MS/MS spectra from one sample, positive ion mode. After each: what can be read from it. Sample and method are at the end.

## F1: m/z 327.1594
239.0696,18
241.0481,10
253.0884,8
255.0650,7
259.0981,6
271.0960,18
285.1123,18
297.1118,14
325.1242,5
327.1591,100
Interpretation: Likely formula C20H22O4 ([M+H]+, ion C20H23O4+). Confidence 0.97. Eluted at 291 s.
Annotated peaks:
m/z 239.0696 C15H11O3+ (loss of C5H12O)
m/z 255.0650 C15H11O4+ (loss of C5H12)
m/z 271.0960 C16H15O4+ (loss of C4H8)
m/z 285.1123 C17H17O4+ (loss of C3H6)
m/z 297.1118 C18H17O4+ (loss of C2H6)
m/z 327.1591 precursor
Ranked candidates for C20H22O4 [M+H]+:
0.29 Dentatin, C=CC(C)(C)c1c2c(c(OC)c3ccc(=O)oc13)C=CC(C)(C)O2
0.17 C=CC(C)(C)c1c(OC)c2c(c3ccc(=O)oc13)OC(C)(C)C=C2
0.54 other

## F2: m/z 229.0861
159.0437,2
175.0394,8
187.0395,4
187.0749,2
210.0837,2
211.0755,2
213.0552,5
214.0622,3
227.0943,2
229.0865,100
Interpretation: Likely formula C14H12O3 ([M+H]+, ion C14H13O3+). Confidence 0.96. Eluted at 243 s.
Annotated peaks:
m/z 159.0437 C10H7O2+ (loss of C4H6O)
m/z 175.0394 C10H7O3+ (loss of C4H6)
m/z 187.0395 C11H7O3+ (loss of C3H6)
m/z 187.0749 C12H11O2+ (loss of C2H2O)
m/z 211.0755 C14H11O2+ (loss of H2O)
m/z 213.0552 C13H9O3+ (loss of CH4)
m/z 214.0622 C13H10O3+•
m/z 229.0865 precursor
Ranked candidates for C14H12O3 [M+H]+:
0.10 Seselin, CC1(C)C=Cc2c(ccc3ccc(=O)oc23)O1
0.10 Xanthyletin, CC1(C)C=Cc2cc3ccc(=O)oc3cc2O1
0.80 other

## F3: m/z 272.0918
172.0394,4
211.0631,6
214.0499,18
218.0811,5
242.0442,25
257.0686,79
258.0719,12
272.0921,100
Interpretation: Likely formula C15H13NO4 ([M+H]+, ion C15H14NO4+). Confidence 0.97. Eluted at 277 s.
Annotated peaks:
m/z 172.0394 C10H6NO2+
m/z 214.0499 C12H8NO3+ (loss of C3H6O)
m/z 218.0811 C12H12NO3+ (loss of C3H2O)
m/z 242.0442 C13H8NO4+ (loss of C2H6)
m/z 257.0686 C14H11NO4+•
m/z 272.0921 precursor

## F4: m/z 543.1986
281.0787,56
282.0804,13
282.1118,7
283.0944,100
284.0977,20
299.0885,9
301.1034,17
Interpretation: The ion is C30H32NaO8+. Confidence 0.94. Eluted at 236 s.
Annotated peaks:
m/z 281.0787 C15H14NaO4+
m/z 283.0944 C15H16NaO4+
m/z 299.0885 C15H16NaO5+
m/z 301.1034 C15H18NaO5+

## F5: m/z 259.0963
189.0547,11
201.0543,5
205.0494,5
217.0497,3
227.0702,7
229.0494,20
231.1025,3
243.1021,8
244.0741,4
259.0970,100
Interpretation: The ion is C15H15O4+. Class: Coumarins and derivatives. Confidence 1.00. Eluted at 240 s.
Annotated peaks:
m/z 189.0547 C11H9O3+ (loss of C4H6O)
m/z 201.0543 C12H9O3+ (loss of C3H6O)
m/z 205.0494 C11H9O4+ (loss of C4H6)
m/z 217.0497 C12H9O4+ (loss of C3H6)
m/z 227.0702 C14H11O3+ (loss of CH4O)
m/z 229.0494 C13H9O4+ (loss of C2H6)
m/z 259.0970 precursor

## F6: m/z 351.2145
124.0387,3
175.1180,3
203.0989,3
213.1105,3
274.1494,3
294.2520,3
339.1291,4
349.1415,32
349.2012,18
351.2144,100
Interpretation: No annotation. Eluted at 253 s.

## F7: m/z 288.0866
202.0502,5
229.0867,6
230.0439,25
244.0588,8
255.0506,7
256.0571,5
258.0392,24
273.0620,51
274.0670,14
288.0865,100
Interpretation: Likely formula C15H13NO5 ([M+H]+, ion C15H14NO5+). Class: Quinolines and derivatives. Confidence 0.97. Eluted at 237 s.
Annotated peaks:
m/z 202.0502 C11H8NO3+ (loss of C4H6O2)
m/z 230.0439 C12H8NO4+ (loss of C3H6O)
m/z 258.0392 C13H8NO5+ (loss of C2H6)
m/z 273.0620 C14H11NO5+•
m/z 288.0865 precursor
Ranked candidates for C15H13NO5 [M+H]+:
0.24 Citrusinine II, COc1c(O)cc(O)c2c(=O)c3cccc(O)c3n(C)c12
0.05 COc1c(O)cc(OC)c2c(=O)c3cccc(O)c3[nH]c12 (in silico)
0.71 other

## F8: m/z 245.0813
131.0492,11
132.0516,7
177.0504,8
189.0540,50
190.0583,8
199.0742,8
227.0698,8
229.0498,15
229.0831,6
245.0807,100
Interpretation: The ion is C14H13O4+. Confidence 0.94. Eluted at 245 s.
Annotated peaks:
m/z 131.0492 C9H7O+
m/z 189.0540 C11H9O3+ (loss of C3H4O)
m/z 199.0742 C13H11O2+ (loss of CH2O2)
m/z 227.0698 C14H11O3+ (loss of H2O)
m/z 229.0498 C13H9O4+ (loss of CH4)
m/z 245.0807 precursor

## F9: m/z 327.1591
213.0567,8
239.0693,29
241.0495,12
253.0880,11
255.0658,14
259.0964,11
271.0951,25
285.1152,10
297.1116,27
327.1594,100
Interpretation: Likely formula C20H22O4 ([M+H]+, ion C20H23O4+). Confidence 0.96. Eluted at 229 s.
Annotated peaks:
m/z 239.0693 C15H11O3+ (loss of C5H12O)
m/z 241.0495 C14H9O4+ (loss of C6H14)
m/z 259.0964 C15H15O4+ (loss of C5H8)
m/z 271.0951 C16H15O4+ (loss of C4H8)
m/z 297.1116 C18H17O4+ (loss of C2H6)
m/z 327.1594 precursor
Ranked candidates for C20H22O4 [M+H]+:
0.29 Dentatin, C=CC(C)(C)c1c2c(c(OC)c3ccc(=O)oc13)C=CC(C)(C)O2
0.17 C=CC(C)(C)c1c(OC)c2c(c3ccc(=O)oc13)OC(C)(C)C=C2
0.54 other

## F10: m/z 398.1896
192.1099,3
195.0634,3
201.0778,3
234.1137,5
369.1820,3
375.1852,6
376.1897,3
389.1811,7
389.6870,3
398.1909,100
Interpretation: Not annotated. Eluted at 253 s.

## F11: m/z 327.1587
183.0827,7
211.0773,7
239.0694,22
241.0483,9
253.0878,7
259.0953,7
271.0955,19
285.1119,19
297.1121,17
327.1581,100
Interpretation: Likely formula C20H22O4 ([M+H]+, ion C20H23O4+). Confidence 0.97. Eluted at 294 s.
Annotated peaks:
m/z 239.0694 C15H11O3+ (loss of C5H12O)
m/z 241.0483 C14H9O4+ (loss of C6H14)
m/z 259.0953 C15H15O4+ (loss of C5H8)
m/z 271.0955 C16H15O4+ (loss of C4H8)
m/z 285.1119 C17H17O4+ (loss of C3H6)
m/z 297.1121 C18H17O4+ (loss of C2H6)
m/z 327.1581 precursor
Ranked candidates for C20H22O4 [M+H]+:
0.29 Dentatin, C=CC(C)(C)c1c2c(c(OC)c3ccc(=O)oc13)C=CC(C)(C)O2
0.17 C=CC(C)(C)c1c(OC)c2c(c3ccc(=O)oc13)OC(C)(C)C=C2
0.54 other

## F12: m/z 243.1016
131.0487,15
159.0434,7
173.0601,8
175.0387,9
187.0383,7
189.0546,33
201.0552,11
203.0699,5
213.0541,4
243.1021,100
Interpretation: The ion is C15H15O3+. Class: Coumarins and derivatives. Confidence 1.00. Eluted at 233 s.
Annotated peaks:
m/z 131.0487 C9H7O+
m/z 159.0434 C10H7O2+ (loss of C5H8O)
m/z 173.0601 C11H9O2+ (loss of C4H6O)
m/z 175.0387 C10H7O3+ (loss of C5H8)
m/z 187.0383 C11H7O3+ (loss of C4H8)
m/z 189.0546 C11H9O3+ (loss of C4H6)
m/z 201.0552 C12H9O3+ (loss of C3H6)
m/z 203.0699 C12H11O3+ (loss of C3H4)
m/z 213.0541 C13H9O3+ (loss of C2H6)
m/z 243.1021 precursor

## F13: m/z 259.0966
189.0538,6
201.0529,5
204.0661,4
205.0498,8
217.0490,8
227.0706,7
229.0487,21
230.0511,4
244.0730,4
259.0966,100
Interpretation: The ion is C15H15O4+. Class: Coumarins and derivatives. Confidence 1.00. Eluted at 288 s.
Annotated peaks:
m/z 189.0538 C11H9O3+ (loss of C4H6O)
m/z 205.0498 C11H9O4+ (loss of C4H6)
m/z 217.0490 C12H9O4+ (loss of C3H6)
m/z 227.0706 C14H11O3+ (loss of CH4O)
m/z 229.0487 C13H9O4+ (loss of C2H6)
m/z 244.0730 C14H12O4+•
m/z 259.0966 precursor

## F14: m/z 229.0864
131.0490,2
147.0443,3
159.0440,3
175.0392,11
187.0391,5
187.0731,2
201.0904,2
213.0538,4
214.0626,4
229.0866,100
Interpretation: Likely formula C14H12O3 ([M+H]+, ion C14H13O3+). Confidence 0.97. Eluted at 289 s.
Annotated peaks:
m/z 131.0490 C9H7O+ (loss of C5H6O2)
m/z 147.0443 C9H7O2+ (loss of C5H6O)
m/z 159.0440 C10H7O2+ (loss of C4H6O)
m/z 175.0392 C10H7O3+ (loss of C4H6)
m/z 187.0391 C11H7O3+ (loss of C3H6)
m/z 201.0904 C13H13O2+ (loss of CO)
m/z 213.0538 C13H9O3+ (loss of CH4)
m/z 214.0626 C13H10O3+•
m/z 229.0866 precursor
Ranked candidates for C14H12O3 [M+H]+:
0.19 Seselin, CC1(C)C=Cc2c(ccc3ccc(=O)oc23)O1
0.11 Xanthyletin, CC1(C)C=Cc2cc3ccc(=O)oc3cc2O1
0.70 other

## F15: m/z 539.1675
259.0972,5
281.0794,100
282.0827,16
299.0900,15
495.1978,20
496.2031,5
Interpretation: The ion is C30H28NaO8+. Confidence 0.97. Eluted at 279 s.
Annotated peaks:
m/z 281.0794 C17H13O4+
m/z 299.0900 C17H15O5+

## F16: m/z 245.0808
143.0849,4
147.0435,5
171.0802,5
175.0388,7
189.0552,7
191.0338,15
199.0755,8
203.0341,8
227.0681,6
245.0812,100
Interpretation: The ion is C14H13O4+. Class: Coumarins and derivatives. Possibly formed in the source. Confidence 1.00. Eluted at 225 s.
Annotated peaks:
m/z 143.0849 C11H11+
m/z 147.0435 C9H7O2+ (loss of C5H6O2)
m/z 171.0802 C12H11O+ (loss of C2H2O3)
m/z 175.0388 C10H7O3+ (loss of C4H6O)
m/z 189.0552 C11H9O3+ (loss of C3H4O)
m/z 191.0338 C10H7O4+ (loss of C4H6)
m/z 199.0755 C13H11O2+ (loss of CH2O2)
m/z 203.0341 C11H7O4+ (loss of C3H6)
m/z 245.0812 precursor

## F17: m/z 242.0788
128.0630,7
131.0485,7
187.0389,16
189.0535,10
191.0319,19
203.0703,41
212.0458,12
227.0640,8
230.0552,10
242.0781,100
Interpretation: The ion is C12H13NNaO3+. This ion alone may not settle the call. Confidence 0.91. Eluted at 227 s.
Annotated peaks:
m/z 131.0485 C9H7O+
m/z 187.0389 C11H7O3+ (loss of CH6NNa)
m/z 189.0535 C11H9O3+ (loss of CH4NNa)
m/z 203.0703 C12H11O3+ (loss of H2NNa)
m/z 242.0781 precursor

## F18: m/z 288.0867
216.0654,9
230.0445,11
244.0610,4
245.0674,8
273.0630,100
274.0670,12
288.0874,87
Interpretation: Likely formula C15H13NO5 ([M+H]+, ion C15H14NO5+). Confidence 1.00. Eluted at 247 s.
Annotated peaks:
m/z 216.0654 C12H10NO3+ (loss of C3H4O2)
m/z 230.0445 C12H8NO4+ (loss of C3H6O)
m/z 244.0610 C13H10NO4+ (loss of C2H4O)
m/z 273.0630 C14H11NO5+•
m/z 288.0874 precursor

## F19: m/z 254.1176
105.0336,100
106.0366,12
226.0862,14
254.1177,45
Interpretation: The ion is C16H16NO2+. Confidence 0.98. Eluted at 266 s.
Annotated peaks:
m/z 105.0336 C7H5O+
m/z 226.0862 C14H12NO2+ (loss of C2H4)
m/z 254.1177 precursor
Ranked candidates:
0.17 Tembamide, COc1ccc(C(O)CNC(=O)c2ccccc2)cc1 as [M+H-H2O]+
0.04 N-[(E)-2-(4-methoxyphenyl)ethenyl]benzamide, COc1ccc(C=CNC(=O)c2ccccc2)cc1 as [M+H]+
0.79 other

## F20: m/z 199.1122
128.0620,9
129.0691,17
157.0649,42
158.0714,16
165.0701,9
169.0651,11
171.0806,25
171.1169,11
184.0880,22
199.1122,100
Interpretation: The ion is C14H15O+. Confidence 1.00. Eluted at 274 s.
Annotated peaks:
m/z 128.0620 C10H8+•
m/z 129.0691 C10H9+ (loss of C4H6O)
m/z 157.0649 C11H9O+ (loss of C3H6)
m/z 158.0714 C11H10O+•
m/z 165.0701 C13H9+ (loss of CH6O)
m/z 169.0651 C12H9O+ (loss of C2H6)
m/z 171.0806 C12H11O+ (loss of C2H4)
m/z 171.1169 C13H15+ (loss of CO)
m/z 184.0880 C13H12O+•
m/z 199.1122 precursor

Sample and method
Sample origin: Citrus sinensis
Instrument: maXis 4G
Preparation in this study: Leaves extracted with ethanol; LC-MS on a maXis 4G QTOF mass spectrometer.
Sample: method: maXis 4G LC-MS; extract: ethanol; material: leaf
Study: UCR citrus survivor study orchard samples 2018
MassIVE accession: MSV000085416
